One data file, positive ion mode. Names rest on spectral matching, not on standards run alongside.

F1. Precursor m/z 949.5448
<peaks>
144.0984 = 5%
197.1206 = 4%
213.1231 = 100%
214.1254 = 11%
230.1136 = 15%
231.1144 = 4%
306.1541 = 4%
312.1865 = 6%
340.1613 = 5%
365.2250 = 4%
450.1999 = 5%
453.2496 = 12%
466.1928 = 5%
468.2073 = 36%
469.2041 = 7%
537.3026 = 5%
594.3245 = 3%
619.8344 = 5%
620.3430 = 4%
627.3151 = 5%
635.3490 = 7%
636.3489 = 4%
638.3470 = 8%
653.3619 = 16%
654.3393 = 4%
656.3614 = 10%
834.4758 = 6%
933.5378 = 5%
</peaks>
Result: No annotation. Elutes at 270 s.

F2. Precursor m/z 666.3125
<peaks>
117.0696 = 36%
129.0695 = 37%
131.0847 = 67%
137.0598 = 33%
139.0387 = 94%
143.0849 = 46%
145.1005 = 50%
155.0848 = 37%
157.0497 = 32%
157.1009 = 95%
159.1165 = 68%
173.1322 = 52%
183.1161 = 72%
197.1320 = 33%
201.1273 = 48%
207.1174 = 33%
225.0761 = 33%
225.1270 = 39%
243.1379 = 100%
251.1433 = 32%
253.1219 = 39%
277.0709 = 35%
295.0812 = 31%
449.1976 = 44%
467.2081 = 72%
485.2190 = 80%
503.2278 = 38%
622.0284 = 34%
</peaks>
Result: C33H47NO13, [M+H]+: Natamycin or an isomer (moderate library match). CC1CC=CC=CC=CC=CC(OC2OC(C)C(O)C(N)C2O)CC2OC(O)(CC(O)CC3OC3C=CC(=O)O1)CC(O)C2C(=O)O. Elutes at 290 s.
Annotated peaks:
- 117.0696 C9H9+
- 129.0695 C10H9+
- 131.0847 C10H11+
- 137.0598 C8H9O2+
- 139.0387 C7H7O3+
- 143.0849 C11H11+
- 145.1005 C11H13+
- 155.0848 C12H11+
- 157.1009 C12H13+
- 159.1165 C12H15+
- 173.1322 C13H17+
- 183.1161 C14H15+
- 197.1320 C15H17+
- 201.1273 C14H17O+
- 207.1174 C16H15+
- 225.1270 C16H17O+
- 243.1379 C16H19O2+
- 253.1219 C17H17O2+
- 277.0709 C14H13O6+
- 485.2190 C30H31NO5+•
- 503.2278 C27H35O9+

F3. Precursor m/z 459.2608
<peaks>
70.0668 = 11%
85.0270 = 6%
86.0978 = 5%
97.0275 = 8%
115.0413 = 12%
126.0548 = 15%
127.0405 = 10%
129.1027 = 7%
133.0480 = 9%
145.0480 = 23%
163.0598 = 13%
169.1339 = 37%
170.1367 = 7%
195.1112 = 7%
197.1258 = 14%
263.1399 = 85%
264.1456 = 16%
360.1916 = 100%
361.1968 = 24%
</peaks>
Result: Ion C24H35N4O5+, likely [M+H]+ of C24H34N4O5; structure open. Class: Polypeptides. Confidence 0.94. Elutes at 225 s.
Annotated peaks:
- 97.0275 C5H5O2+
- 115.0413 C8H5N+•
- 126.0548 C6H8NO2+
- 129.1027 C6H13N2O+
- 163.0598 C6H11O5+
- 169.1339 C9H17N2O+
- 263.1399 C14H19N2O3+
- 360.1916 C19H26N3O4+
Structure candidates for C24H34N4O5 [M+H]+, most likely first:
- CC(C)C(N)C(=O)N1CCCC1C(=O)N1CCCC1C(=O)NC(Cc1ccccc1)C(=O)O (in silico): 0.22
- not listed: 0.78

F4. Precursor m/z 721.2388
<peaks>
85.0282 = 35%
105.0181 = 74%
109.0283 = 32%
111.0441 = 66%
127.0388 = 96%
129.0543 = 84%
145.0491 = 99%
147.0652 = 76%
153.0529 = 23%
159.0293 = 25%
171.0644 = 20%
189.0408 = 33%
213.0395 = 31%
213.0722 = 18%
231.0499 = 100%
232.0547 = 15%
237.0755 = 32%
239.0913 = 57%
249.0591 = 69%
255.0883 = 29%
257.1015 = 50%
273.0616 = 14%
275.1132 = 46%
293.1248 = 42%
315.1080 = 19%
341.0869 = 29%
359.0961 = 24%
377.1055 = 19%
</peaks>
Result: Ion C27H45O22+, likely [M+H]+ of C27H44O22; structure open. Confidence 0.92. Elutes at 302 s.
Annotated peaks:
- 85.0282 C4H5O2+
- 105.0181 C3H5O4+
- 109.0283 C6H5O2+
- 111.0441 C6H7O2+
- 127.0388 C6H7O3+
- 129.0543 C6H9O3+
- 145.0491 C6H9O4+
- 147.0652 C6H11O4+
- 159.0293 C6H7O5+
- 171.0644 C8H11O4+
- 213.0395 C9H9O6+
- 231.0499 C9H11O7+
- 237.0755 C12H13O5+
- 239.0913 C12H15O5+
- 257.1015 C12H17O6+
- 275.1132 C12H19O7+
- 315.1080 C14H19O8+
- 341.0869 C15H17O9+
- 359.0961 C15H19O10+

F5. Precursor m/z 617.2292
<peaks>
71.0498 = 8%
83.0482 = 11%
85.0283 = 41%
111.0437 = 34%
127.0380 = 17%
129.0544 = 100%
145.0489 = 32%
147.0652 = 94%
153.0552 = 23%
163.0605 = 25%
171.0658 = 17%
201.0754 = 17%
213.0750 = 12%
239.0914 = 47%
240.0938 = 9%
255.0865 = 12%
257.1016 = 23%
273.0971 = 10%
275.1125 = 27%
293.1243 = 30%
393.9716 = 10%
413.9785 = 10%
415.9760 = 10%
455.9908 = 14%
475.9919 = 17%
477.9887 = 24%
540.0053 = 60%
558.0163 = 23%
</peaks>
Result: The ion is C24H41O18+. Confidence 0.95. Elutes at 297 s.
Annotated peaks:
- 71.0498 C4H7O+
- 83.0482 C5H7O+
- 85.0283 C4H5O2+
- 111.0437 C6H7O2+
- 127.0380 C6H7O3+
- 129.0544 C6H9O3+
- 145.0489 C6H9O4+
- 147.0652 C6H11O4+
- 153.0552 C8H9O3+
- 163.0605 C6H11O5+
- 171.0658 C8H11O4+
- 201.0754 C9H13O5+
- 213.0750 C10H13O5+
- 239.0914 C12H15O5+
- 255.0865 C12H15O6+
- 257.1016 C12H17O6+
- 273.0971 C12H17O7+
- 275.1125 C12H19O7+

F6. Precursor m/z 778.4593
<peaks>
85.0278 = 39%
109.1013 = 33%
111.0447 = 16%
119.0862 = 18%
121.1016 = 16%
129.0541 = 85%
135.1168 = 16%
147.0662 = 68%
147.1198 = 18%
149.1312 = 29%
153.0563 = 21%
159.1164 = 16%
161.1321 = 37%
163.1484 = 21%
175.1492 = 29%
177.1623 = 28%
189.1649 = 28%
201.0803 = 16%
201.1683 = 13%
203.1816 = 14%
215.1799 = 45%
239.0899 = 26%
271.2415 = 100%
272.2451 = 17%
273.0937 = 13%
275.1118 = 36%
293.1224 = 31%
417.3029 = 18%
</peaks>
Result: The ion is C38H68NO15+. Class: Prenol lipids. Confidence 0.99. Elutes at 342 s.
Annotated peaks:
- 85.0278 C4H5O2+
- 109.1013 C8H13+
- 111.0447 C6H7O2+
- 119.0862 C9H11+
- 121.1016 C9H13+
- 129.0541 C6H9O3+
- 135.1168 C10H15+
- 153.0563 C11H7N+•
- 159.1164 C12H15+
- 161.1321 C12H17+
- 163.1484 C12H19+
- 215.1799 C16H23+
- 271.2415 C20H31+
- 275.1118 C12H19O7+
- 293.1224 C12H21O8+
- 417.3029 C29H39NO+•

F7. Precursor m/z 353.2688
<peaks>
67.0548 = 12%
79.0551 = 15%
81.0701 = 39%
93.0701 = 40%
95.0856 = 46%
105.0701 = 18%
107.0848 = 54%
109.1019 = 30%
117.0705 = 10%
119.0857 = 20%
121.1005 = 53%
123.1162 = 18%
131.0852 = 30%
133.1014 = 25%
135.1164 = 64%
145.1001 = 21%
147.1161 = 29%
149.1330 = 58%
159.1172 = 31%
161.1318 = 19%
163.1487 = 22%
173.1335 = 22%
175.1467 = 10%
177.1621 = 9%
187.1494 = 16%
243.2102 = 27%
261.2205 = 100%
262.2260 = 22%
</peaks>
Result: Ion C21H37O4+, likely [M+H]+ of C21H36O4; structure open. Confidence 0.93. Elutes at 413 s.
Annotated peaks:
- 67.0548 C5H7+
- 79.0551 C6H7+
- 81.0701 C6H9+
- 93.0701 C7H9+
- 95.0856 C7H11+
- 105.0701 C8H9+
- 107.0848 C8H11+
- 109.1019 C8H13+
- 117.0705 C9H9+
- 119.0857 C9H11+
- 121.1005 C9H13+
- 123.1162 C9H15+
- 131.0852 C10H11+
- 133.1014 C10H13+
- 135.1164 C10H15+
- 145.1001 C11H13+
- 147.1161 C11H15+
- 149.1330 C11H17+
- 159.1172 C12H15+
- 161.1318 C12H17+
- 163.1487 C12H19+
- 243.2102 C18H27+
- 261.2205 C18H29O+

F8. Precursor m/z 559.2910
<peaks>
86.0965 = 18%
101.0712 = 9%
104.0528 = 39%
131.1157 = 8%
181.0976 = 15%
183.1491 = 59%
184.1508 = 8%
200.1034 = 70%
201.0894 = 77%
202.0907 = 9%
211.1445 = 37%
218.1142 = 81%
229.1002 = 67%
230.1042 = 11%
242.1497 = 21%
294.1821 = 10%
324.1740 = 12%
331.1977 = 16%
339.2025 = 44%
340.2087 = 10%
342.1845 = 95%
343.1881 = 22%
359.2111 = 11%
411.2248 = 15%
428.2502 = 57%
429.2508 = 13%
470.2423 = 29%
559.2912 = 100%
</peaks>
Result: Ion C24H43N6O7S+, likely [M+H]+ of C24H42N6O7S; structure open. Confidence 0.96. Elutes at 201 s.
Annotated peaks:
- 86.0965 C5H12N+
- 101.0712 C4H9N2O+
- 104.0528 C4H10NS+
- 181.0976 C9H13N2O2+
- 183.1491 C10H19N2O+
- 200.1034 C8H14N3O3+
- 201.0894 C11H11N3O+•
- 211.1445 C11H19N2O2+
- 218.1142 C8H16N3O4+
- 242.1497 C11H20N3O3+
- 324.1740 C16H26N3O2S+
- 331.1977 C14H27N4O5+
- 339.2025 C16H27N4O4+
- 342.1845 C16H28N3O3S+
- 359.2111 C16H31N4O3S+
- 428.2502 C19H34N5O6+
- 470.2423 C21H36N5O5S+
- 559.2912 C24H43N6O7S+ (precursor)
Structure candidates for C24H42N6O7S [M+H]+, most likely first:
- CCC(C)C(NC(=O)C1CCCN1C(=O)C(N)CCSC)C(=O)NC(CCC(N)=O)C(=O)NC(C)C(=O)O: 0.29
- CSCCC(N)C(=O)N1CCCC1C(=O)NC(CC(C)C)C(=O)NC(CCC(N)=O)C(=O)NC(C)C(=O)O (in silico): 0.05
- not listed: 0.66

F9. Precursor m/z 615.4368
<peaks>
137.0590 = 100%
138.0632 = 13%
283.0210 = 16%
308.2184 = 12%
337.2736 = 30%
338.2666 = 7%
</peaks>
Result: The ion is C36H59N2O6+. Confidence 1.00. Elutes at 388 s.
Annotated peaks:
- 137.0590 C8H9O2+
- 337.2736 C21H37O3+
Structure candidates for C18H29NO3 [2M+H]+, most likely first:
- Dihydrocapsaicin, COc1cc(CNC(=O)CCCCCCC(C)C)ccc1O: 0.30
- n-vanillyldecanamide, CCCCCCCCCC(=O)NCc1ccc(O)c(OC)c1: 0.21
- N-[(4-hydroxy-3-methoxyphenyl)methyl]-7-methylnonanamide, CCC(C)CCCCCC(=O)NCc1ccc(O)c(OC)c1: 0.06
- not listed: 0.43

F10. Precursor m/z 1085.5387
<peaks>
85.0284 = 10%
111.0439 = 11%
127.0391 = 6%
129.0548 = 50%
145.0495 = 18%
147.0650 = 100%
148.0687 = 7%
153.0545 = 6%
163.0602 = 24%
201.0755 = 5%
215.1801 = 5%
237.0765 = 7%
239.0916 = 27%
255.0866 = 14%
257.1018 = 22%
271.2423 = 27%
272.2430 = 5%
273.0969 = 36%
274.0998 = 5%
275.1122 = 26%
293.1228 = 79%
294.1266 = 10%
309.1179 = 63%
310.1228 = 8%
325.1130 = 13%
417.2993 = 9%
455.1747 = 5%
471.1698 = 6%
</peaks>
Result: Putatively Capsianoside ii (C50H84O25, [M+H]+): C=CC(C)(CCC=C(C)CCC=C(C)CCC=C(C)COC1OC(C)C(O)C(OC2OC(COC3OC(C)C(O)C(O)C3O)C(O)C(O)C2O)C1O)OC1OC(CO)C(O)C(O)C1OC1OC(CO)C(O)C(O)C1O A positional isomer or stereoisomer could give the same spectrum. Elutes at 298 s.
Annotated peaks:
- 85.0284 C4H5O2+
- 111.0439 C6H7O2+
- 127.0391 C6H7O3+
- 129.0548 C6H9O3+
- 145.0495 C6H9O4+
- 147.0650 C6H11O4+
- 153.0545 C8H9O3+
- 163.0602 C6H11O5+
- 201.0755 C9H13O5+
- 215.1801 C16H23+
- 237.0765 C12H13O5+
- 239.0916 C12H15O5+
- 255.0866 C12H15O6+
- 257.1018 C12H17O6+
- 271.2423 C20H31+
- 273.0969 C12H17O7+
- 275.1122 C12H19O7+
- 293.1228 C12H21O8+
- 309.1179 C12H21O9+
- 325.1130 C12H21O10+
- 417.2993 C26H41O4+
- 455.1747 C18H31O13+
- 471.1698 C18H31O14+

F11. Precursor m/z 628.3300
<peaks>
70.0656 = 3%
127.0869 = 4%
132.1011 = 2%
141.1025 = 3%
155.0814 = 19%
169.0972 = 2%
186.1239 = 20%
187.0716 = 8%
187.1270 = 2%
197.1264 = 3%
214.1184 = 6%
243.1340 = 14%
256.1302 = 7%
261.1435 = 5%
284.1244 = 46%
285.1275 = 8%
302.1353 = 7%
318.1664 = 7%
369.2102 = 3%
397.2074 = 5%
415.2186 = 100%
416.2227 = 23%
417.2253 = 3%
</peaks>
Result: Ion C27H46N7O10+, likely [M+H]+ of C27H45N7O10; structure open. Confidence 0.99. Elutes at 204 s.
Annotated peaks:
- 127.0869 C6H11N2O+
- 155.0814 C7H11N2O2+
- 186.1239 C8H16N3O2+
- 214.1184 C9H16N3O3+
- 243.1340 C11H19N2O4+
- 256.1302 C12H14N7+
- 261.1435 C11H21N2O5+
- 415.2186 C18H31N4O7+
Structure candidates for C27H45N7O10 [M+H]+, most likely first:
- CCC(C)C(NC(=O)C(CCC(=O)O)NC(=O)CNC(=O)C1CCCN1C(=O)C(NC(=O)C(N)CC(N)=O)C(C)C)C(=O)O (in silico): 0.08
- CC(C)CC(NC(=O)C(CCC(=O)O)NC(=O)CNC(=O)C1CCCN1C(=O)C(NC(=O)C(N)CC(N)=O)C(C)C)C(=O)O (in silico): 0.03
- not listed: 0.89

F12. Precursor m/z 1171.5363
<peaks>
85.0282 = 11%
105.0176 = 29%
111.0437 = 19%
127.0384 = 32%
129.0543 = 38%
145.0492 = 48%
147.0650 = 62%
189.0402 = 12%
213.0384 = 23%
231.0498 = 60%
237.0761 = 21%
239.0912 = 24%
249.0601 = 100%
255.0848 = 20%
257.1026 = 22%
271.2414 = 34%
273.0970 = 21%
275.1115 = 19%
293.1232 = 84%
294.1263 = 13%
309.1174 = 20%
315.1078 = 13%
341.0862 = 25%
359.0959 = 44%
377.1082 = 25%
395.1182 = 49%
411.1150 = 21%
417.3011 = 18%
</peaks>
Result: The ion is C53H87O28+. Confidence 0.91. Elutes at 303 s.
Annotated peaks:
- 85.0282 C4H5O2+
- 105.0176 C3H5O4+
- 111.0437 C6H7O2+
- 127.0384 C6H7O3+
- 129.0543 C6H9O3+
- 145.0492 C6H9O4+
- 147.0650 C6H11O4+
- 189.0402 C7H9O6+
- 213.0384 C9H9O6+
- 231.0498 C9H11O7+
- 237.0761 C12H13O5+
- 239.0912 C12H15O5+
- 249.0601 C9H13O8+
- 257.1026 C12H17O6+
- 271.2414 C20H31+
- 273.0970 C12H17O7+
- 275.1115 C12H19O7+
- 293.1232 C12H21O8+
- 309.1174 C12H21O9+
- 315.1078 C14H19O8+
- 341.0862 C15H17O9+
- 359.0959 C15H19O10+
- 377.1082 C15H21O11+
- 395.1182 C15H23O12+
- 417.3011 C26H41O4+

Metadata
Source given for the study: food metagenome
Acquired on: maXis
Study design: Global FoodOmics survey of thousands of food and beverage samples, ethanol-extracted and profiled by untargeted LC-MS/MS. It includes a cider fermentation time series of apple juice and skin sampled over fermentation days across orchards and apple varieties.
Extract: ethanol-water
Material: food
Method: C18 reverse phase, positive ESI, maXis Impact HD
Title: GFOP - Food - Plate1-26;28
